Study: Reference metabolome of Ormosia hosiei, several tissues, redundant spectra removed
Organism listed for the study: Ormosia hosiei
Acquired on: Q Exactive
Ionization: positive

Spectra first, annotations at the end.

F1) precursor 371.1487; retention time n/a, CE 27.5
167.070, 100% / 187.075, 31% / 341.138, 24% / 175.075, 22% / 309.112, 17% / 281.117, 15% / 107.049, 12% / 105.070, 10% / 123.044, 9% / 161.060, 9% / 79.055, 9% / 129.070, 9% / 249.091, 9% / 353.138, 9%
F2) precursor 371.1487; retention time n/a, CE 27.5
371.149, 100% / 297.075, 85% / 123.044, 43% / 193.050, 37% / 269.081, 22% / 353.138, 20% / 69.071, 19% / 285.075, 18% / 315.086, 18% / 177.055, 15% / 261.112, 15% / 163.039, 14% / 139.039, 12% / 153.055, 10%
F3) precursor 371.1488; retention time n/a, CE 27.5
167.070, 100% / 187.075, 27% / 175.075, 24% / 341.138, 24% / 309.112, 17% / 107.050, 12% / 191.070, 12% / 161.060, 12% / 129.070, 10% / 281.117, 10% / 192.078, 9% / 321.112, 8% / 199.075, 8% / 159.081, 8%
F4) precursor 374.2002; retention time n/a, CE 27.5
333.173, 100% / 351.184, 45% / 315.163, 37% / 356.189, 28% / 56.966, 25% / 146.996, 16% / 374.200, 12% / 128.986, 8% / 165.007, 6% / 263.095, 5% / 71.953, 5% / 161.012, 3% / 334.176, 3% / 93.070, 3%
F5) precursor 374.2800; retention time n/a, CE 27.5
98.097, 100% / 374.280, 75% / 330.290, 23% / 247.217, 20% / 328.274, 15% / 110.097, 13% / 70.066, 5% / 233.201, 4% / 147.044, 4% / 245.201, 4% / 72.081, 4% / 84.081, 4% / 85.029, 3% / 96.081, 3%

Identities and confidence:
F1 (371.1487): Peaks explained: 341.138 C20H21O5+, 309.112 C19H17O4+, 281.117 C18H17O3+, 187.075 C12H11O2+, 175.075 C11H11O2+, 167.070 C9H11O3+. Best ion formula, uncertain: C21H23O6+. Estimated probability 0.88.
F2 (371.1487): Ion formula C21H23O6+; adduct and structure open.
F3 (371.1488): Best ion formula, uncertain: C21H23O6+.
F4 (374.2002): Unassigned.
F5 (374.2800): Likely formula C22H35N3O2 ([M+H]+, ion C22H36N3O2+).
